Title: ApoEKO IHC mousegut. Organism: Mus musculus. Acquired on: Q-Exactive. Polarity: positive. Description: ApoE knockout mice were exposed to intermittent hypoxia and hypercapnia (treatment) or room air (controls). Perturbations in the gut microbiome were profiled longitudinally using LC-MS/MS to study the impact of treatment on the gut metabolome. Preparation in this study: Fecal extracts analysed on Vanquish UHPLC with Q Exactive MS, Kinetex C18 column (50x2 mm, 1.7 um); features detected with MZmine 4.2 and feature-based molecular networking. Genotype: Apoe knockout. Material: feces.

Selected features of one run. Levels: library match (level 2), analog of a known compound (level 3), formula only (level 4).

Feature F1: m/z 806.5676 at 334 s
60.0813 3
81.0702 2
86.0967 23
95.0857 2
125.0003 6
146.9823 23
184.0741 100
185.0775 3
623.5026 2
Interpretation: [M+H]+ of PC 38:6, C46H80NO8P. Confidence 0.96.
Peak formulas, by exact mass: 86.0967: C5H12N+; 125.0003: C2H6O4P+; 184.0741: C5H15NO4P+

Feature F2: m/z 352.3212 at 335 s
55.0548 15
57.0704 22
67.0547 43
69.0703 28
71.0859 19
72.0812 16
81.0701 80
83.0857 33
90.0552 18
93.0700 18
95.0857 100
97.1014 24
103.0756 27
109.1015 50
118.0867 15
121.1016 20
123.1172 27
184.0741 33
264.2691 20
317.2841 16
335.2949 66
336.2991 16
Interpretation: Level 4: C22H42NO2+.
Peak formulas, by exact mass: 55.0548: C4H7+; 57.0704: C4H9+; 67.0547: C5H7+; 69.0703: C5H9+; 71.0859: C5H11+; 72.0812: C4H10N+; 81.0701: C6H9+; 83.0857: C6H11+; 90.0552: C3H8NO2+; 93.0700: C7H9+; 95.0857: C7H11+; 97.1014: C7H13+; 103.0756: C5H11O2+; 109.1015: C8H13+; 118.0867: C5H12NO2+; 121.1016: C9H13+; 123.1172: C9H15+; 264.2691: C18H34N+ loss of C4H8O2; 317.2841: C22H37O+ loss of H2O + NH3; 335.2949: C22H39O2+ loss of NH3

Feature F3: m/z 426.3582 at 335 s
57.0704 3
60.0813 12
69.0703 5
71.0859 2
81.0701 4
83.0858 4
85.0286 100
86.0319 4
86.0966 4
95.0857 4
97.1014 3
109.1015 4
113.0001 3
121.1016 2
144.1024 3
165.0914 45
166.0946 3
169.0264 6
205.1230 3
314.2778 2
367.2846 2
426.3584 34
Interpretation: Lipid: CAR 18:1 (C25H47NO4, [M+H]+).
Peak formulas, by exact mass: 60.0813: C3H10N+; 69.0703: C5H9+; 81.0701: C6H9+; 85.0286: C4H5O2+; 95.0857: C7H11+; 165.0914: C10H13O2+; 426.3584: C25H48NO4+ (precursor)

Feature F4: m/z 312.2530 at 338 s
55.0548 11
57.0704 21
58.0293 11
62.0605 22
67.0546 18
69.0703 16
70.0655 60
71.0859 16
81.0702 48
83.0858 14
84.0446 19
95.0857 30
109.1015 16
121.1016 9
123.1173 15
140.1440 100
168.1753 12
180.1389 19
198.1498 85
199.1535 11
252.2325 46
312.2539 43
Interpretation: Ion formula probably C18H34NO3+. Confidence 0.71.
Peak formulas, by exact mass: 55.0548: C4H7+; 57.0704: C4H9+; 58.0293: C2H4NO+; 62.0605: C2H8NO+; 67.0546: C5H7+; 69.0703: C5H9+; 70.0655: C4H8N+; 71.0859: C5H11+; 81.0702: C6H9+; 83.0858: C6H11+; 84.0446: C4H6NO+; 95.0857: C7H11+; 109.1015: C8H13+; 121.1016: C9H13+ loss of C9H21NO3; 123.1173: C9H15+ loss of C9H19NO3; 140.1440: C9H18N+ loss of C9H16O3; 168.1753: C11H22N+ loss of C7H12O3; 180.1389: C11H18NO+ loss of C7H16O2; 198.1498: C11H20NO2+ loss of C7H14O; 252.2325: C16H30NO+ loss of C2H4O2; 312.2539: C18H34NO3+ (precursor)

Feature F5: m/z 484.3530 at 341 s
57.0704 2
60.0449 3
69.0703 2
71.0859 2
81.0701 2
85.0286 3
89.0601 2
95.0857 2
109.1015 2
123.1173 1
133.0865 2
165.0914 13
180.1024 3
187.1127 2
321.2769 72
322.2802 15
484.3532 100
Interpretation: No annotation.

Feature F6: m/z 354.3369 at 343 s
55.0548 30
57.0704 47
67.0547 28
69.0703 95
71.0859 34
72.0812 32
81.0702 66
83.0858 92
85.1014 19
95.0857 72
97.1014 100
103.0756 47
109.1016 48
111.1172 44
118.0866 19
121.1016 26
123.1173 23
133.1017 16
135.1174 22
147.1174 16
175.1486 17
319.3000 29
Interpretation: Level 3: related to FA 22:1 amide, with +O (+15.9949 Da). 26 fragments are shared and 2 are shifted. Likely C22H43NO2, observed as [M+H]+. The scaffold is a hypothesis.
Peak formulas, by exact mass: 55.0548: C4H7+; 57.0704: C4H9+; 67.0547: C5H7+; 69.0703: C5H9+; 71.0859: C5H11+; 81.0702: C6H9+; 83.0858: C6H11+; 85.1014: C6H13+; 95.0857: C7H11+; 97.1014: C7H13+; 109.1016: C8H13+; 111.1172: C8H15+; 121.1016: C9H13+; 123.1173: C9H15+; 135.1174: C10H15+; 319.3000: C22H39O+ loss of H2O + NH3

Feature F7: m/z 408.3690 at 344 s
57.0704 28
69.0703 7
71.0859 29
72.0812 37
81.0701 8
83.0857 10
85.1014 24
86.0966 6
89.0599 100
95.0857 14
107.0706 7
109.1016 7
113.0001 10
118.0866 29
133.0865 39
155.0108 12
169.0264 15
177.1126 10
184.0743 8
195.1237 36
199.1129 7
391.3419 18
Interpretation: The ion is C22H50NO5+. Class: Organooxygen compounds. Confidence 0.95.
Peak formulas, by exact mass: 57.0704: C4H9+; 69.0703: C5H9+; 71.0859: C5H11+; 81.0701: C6H9+; 83.0857: C6H11+; 85.1014: C6H13+; 95.0857: C7H11+; 107.0706: C4H11O3+; 109.1016: C8H13+; 195.1237: C8H19O5+; 391.3419: C22H47O5+ loss of NH3

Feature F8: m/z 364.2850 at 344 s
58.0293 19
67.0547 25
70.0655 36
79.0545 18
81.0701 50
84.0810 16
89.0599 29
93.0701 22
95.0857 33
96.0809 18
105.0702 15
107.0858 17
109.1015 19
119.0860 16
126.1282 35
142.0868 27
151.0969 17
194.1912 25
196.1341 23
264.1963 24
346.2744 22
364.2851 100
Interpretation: The ion is C22H38NO3+. Confidence 0.98.
Peak formulas, by exact mass: 58.0293: C2H4NO+; 67.0547: C5H7+; 70.0655: C4H8N+; 79.0545: C6H7+; 81.0701: C6H9+; 84.0810: C5H10N+; 93.0701: C7H9+; 95.0857: C7H11+; 96.0809: C6H10N+; 105.0702: C8H9+; 107.0858: C8H11+; 109.1015: C8H13+; 119.0860: C9H11+; 126.1282: C8H16N+; 142.0868: C7H12NO2+; 194.1912: C13H24N+ loss of C9H14O3; 196.1341: C11H18NO2+ loss of C11H20O; 264.1963: C16H26NO2+ loss of C6H12O; 346.2744: C22H36NO2+ loss of H2O; 364.2851: C22H38NO3+ (precursor)

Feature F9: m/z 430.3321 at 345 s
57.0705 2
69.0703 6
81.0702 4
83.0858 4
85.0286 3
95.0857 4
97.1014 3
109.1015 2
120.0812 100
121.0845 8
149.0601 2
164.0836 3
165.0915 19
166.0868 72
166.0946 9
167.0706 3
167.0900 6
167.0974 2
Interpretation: Likely formula C27H43NO3 ([M+H]+, ion C27H44NO3+). Class: Carboxylic acids and derivatives. Confidence 0.96.
Peak formulas, by exact mass: 69.0703: C5H9+; 83.0858: C6H11+; 95.0857: C7H11+; 120.0812: C8H10N+; 165.0915: C10H13O2+; 166.0868: C9H12NO2+

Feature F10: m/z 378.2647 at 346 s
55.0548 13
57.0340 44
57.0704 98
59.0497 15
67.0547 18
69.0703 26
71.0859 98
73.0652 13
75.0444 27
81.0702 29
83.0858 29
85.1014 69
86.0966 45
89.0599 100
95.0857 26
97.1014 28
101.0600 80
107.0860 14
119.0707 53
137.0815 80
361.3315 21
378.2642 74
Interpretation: The ion is C22H36NO4+. Confidence 0.99.
Peak formulas, by exact mass: 55.0548: C4H7+; 57.0340: C3H5O+; 57.0704: C4H9+; 59.0497: C3H7O+; 67.0547: C5H7+; 69.0703: C5H9+; 71.0859: C5H11+; 73.0652: C4H9O+; 75.0444: C3H7O2+; 81.0702: C6H9+; 83.0858: C6H11+; 85.1014: C6H13+; 86.0966: C5H12N+; 95.0857: C7H11+; 97.1014: C7H13+; 101.0600: C5H9O2+; 107.0860: C8H11+; 119.0707: C5H11O3+; 137.0815: C5H13O4+; 378.2642: C22H36NO4+ (precursor)

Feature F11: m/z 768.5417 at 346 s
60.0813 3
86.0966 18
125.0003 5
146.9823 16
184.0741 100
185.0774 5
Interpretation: No confident match or formula.

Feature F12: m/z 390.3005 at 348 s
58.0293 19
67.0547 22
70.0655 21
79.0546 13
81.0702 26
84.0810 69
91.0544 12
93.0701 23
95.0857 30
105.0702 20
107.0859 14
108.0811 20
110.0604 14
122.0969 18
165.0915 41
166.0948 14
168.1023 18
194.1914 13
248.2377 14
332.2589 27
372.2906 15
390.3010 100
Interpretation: The ion is C24H40NO3+. Confidence 0.95.
Peak formulas, by exact mass: 58.0293: C2H4NO+; 67.0547: C5H7+; 70.0655: C4H8N+; 79.0546: C6H7+; 81.0702: C6H9+; 84.0810: C5H10N+; 91.0544: C7H7+; 93.0701: C7H9+; 95.0857: C7H11+; 105.0702: C8H9+; 107.0859: C8H11+; 108.0811: C7H10N+; 110.0604: C6H8NO+; 122.0969: C8H12N+; 165.0915: C10H13O2+; 168.1023: C9H14NO2+; 194.1914: C13H24N+ loss of C11H16O3; 248.2377: C17H30N+ loss of C7H10O3; 332.2589: C21H34NO2+ loss of C3H6O; 372.2906: C24H38NO2+ loss of H2O; 390.3010: C24H40NO3+ (precursor)

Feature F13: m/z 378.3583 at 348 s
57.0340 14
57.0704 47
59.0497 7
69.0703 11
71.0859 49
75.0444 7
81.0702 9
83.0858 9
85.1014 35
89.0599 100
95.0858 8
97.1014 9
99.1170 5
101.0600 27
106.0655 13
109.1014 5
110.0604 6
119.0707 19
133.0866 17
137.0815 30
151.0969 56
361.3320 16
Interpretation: Likely formula C21H44O4 ([M+NH4]+, ion C21H48NO4+). Class: Organooxygen compounds. Confidence 0.95.
Chance of each structure for C21H44O4 [M+NH4]+: 2-[2-(2-pentadecoxyethoxy)ethoxy]ethanol, CCCCCCCCCCCCCCCOCCOCCOCCO: 0.30; not listed: 0.70
Peak formulas, by exact mass: 57.0340: C3H5O+; 57.0704: C4H9+; 59.0497: C3H7O+; 69.0703: C5H9+; 71.0859: C5H11+; 75.0444: C3H7O2+; 81.0702: C6H9+; 83.0858: C6H11+; 85.1014: C6H13+; 95.0858: C7H11+; 97.1014: C7H13+; 99.1170: C7H15+; 101.0600: C5H9O2+; 109.1014: C8H13+; 119.0707: C5H11O3+; 137.0815: C5H13O4+; 151.0969: C6H15O4+; 361.3320: C21H45O4+ loss of NH3

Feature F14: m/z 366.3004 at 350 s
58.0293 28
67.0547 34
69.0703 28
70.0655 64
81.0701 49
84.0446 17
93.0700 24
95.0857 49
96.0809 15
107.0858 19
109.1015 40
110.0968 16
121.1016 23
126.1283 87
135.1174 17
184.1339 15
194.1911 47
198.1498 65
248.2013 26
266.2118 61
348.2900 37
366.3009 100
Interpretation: The ion is C22H40NO3+. Confidence 0.99.
Peak formulas, by exact mass: 58.0293: C2H4NO+; 67.0547: C5H7+; 69.0703: C5H9+; 70.0655: C4H8N+; 81.0701: C6H9+; 84.0446: C4H6NO+; 93.0700: C7H9+; 95.0857: C7H11+; 96.0809: C6H10N+; 107.0858: C8H11+; 109.1015: C8H13+; 110.0968: C7H12N+; 121.1016: C9H13+; 126.1283: C8H16N+; 135.1174: C10H15+; 184.1339: C10H18NO2+ loss of C12H22O; 194.1911: C13H24N+ loss of C9H16O3; 198.1498: C11H20NO2+ loss of C11H20O; 248.2013: C16H26NO+ loss of C6H14O2; 266.2118: C16H28NO2+ loss of C6H12O; 348.2900: C22H38NO2+ loss of H2O; 366.3009: C22H40NO3+ (precursor)

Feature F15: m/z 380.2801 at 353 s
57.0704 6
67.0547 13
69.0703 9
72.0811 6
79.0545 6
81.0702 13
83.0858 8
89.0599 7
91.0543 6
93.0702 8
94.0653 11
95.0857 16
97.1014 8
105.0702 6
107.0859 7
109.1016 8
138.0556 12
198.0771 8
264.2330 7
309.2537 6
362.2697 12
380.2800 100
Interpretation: The ion is C22H38NO4+. Confidence 0.97.
Peak formulas, by exact mass: 57.0704: C4H9+; 67.0547: C5H7+; 69.0703: C5H9+; 72.0811: C4H10N+; 79.0545: C6H7+; 81.0702: C6H9+; 83.0858: C6H11+; 91.0543: C7H7+; 93.0702: C7H9+; 94.0653: C6H8N+; 95.0857: C7H11+; 97.1014: C7H13+; 105.0702: C8H9+; 107.0859: C8H11+; 109.1016: C8H13+; 138.0556: C7H8NO2+; 198.0771: C9H12NO4+ loss of C13H26; 264.2330: C17H30NO+ loss of C5H8O3; 362.2697: C22H36NO3+ loss of H2O; 380.2800: C22H38NO4+ (precursor)

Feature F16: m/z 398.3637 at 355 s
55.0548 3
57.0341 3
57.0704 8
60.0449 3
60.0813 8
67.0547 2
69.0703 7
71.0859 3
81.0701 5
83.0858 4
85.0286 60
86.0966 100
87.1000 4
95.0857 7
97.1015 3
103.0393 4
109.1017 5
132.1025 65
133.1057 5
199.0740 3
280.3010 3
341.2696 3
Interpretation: Level 3: C24H47NO3 | [M+H]+ | CCCCCCCCCCCCCCCCCC(=O)NC(CC(C)C)C(=O)O or isomer Chain isomers are possible.
Peak formulas, by exact mass: 81.0701: C6H9+; 83.0858: C6H11+; 86.0966: C5H12N+; 95.0857: C7H11+; 97.1015: C7H13+; 109.1017: C8H13+; 132.1025: C6H14NO2+

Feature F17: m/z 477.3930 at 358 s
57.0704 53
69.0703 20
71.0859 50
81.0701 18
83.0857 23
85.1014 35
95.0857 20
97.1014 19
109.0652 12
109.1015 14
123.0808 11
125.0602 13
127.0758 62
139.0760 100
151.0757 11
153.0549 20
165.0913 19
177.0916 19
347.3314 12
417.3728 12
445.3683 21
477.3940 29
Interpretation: The ion is C30H53O4+. Confidence 0.98.
Peak formulas, by exact mass: 57.0704: C4H9+; 69.0703: C5H9+; 71.0859: C5H11+; 81.0701: C6H9+; 83.0857: C6H11+; 85.1014: C6H13+; 95.0857: C7H11+; 97.1014: C7H13+; 109.0652: C7H9O+; 109.1015: C8H13+; 123.0808: C8H11O+; 125.0602: C7H9O2+; 127.0758: C7H11O2+; 139.0760: C8H11O2+; 151.0757: C9H11O2+; 153.0549: C8H9O3+; 165.0913: C10H13O2+; 177.0916: C11H13O2+; 347.3314: C24H43O+ loss of C6H10O3; 417.3728: C28H49O2+ loss of C2H4O2; 445.3683: C29H49O3+ loss of CH4O; 477.3940: C30H53O4+ (precursor)

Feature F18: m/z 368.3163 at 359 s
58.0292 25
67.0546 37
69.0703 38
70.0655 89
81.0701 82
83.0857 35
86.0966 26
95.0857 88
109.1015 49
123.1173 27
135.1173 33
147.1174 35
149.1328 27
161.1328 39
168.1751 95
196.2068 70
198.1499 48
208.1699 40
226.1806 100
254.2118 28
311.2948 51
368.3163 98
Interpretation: Ion formula probably C22H42NO3+. Confidence 0.89.
Peak formulas, by exact mass: 58.0292: C2H4NO+; 67.0546: C5H7+; 69.0703: C5H9+; 70.0655: C4H8N+; 81.0701: C6H9+; 83.0857: C6H11+; 86.0966: C5H12N+; 95.0857: C7H11+; 109.1015: C8H13+; 123.1173: C9H15+; 135.1173: C10H15+; 147.1174: C11H15+; 149.1328: C11H17+; 161.1328: C12H17+; 168.1751: C11H22N+; 196.2068: C13H26N+ loss of C9H16O3; 198.1499: C11H20NO2+ loss of C11H22O; 208.1699: C13H22NO+ loss of C9H20O2; 226.1806: C13H24NO2+ loss of C9H18O; 254.2118: C15H28NO2+ loss of C7H14O; 311.2948: C20H39O2+ loss of C2H3NO; 368.3163: C22H42NO3+ (precursor)

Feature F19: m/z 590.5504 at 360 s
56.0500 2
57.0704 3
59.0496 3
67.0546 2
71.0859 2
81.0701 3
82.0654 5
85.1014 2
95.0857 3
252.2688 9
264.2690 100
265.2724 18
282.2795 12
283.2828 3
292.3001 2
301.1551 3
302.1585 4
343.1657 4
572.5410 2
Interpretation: Head-group and chain ions give ceramide: Cer 18:1;O2/20:2, C38H71NO3, [M+H]+.
Peak formulas, by exact mass: 82.0654: C5H8N+; 252.2688: C17H34N+; 264.2690: C18H34N+; 282.2795: C18H36NO+

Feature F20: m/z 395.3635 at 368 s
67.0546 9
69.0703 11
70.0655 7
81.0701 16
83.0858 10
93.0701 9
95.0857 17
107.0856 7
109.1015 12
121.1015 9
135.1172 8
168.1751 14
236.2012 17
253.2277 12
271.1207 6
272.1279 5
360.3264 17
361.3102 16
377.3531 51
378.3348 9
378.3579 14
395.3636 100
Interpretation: Ion formula probably C24H47N2O2+. Confidence 0.78.
Peak formulas, by exact mass: 67.0546: C5H7+; 69.0703: C5H9+; 70.0655: C4H8N+; 81.0701: C6H9+; 83.0858: C6H11+; 93.0701: C7H9+; 95.0857: C7H11+; 107.0856: C8H11+; 109.1015: C8H13+; 121.1015: C9H13+; 135.1172: C10H15+; 168.1751: C11H22N+; 236.2012: C15H26NO+ loss of C9H21NO; 253.2277: C15H29N2O+ loss of C9H18O; 360.3264: C24H42NO+ loss of H2O + NH3; 377.3531: C24H45N2O+ loss of H2O; 395.3636: C24H47N2O2+ (precursor)
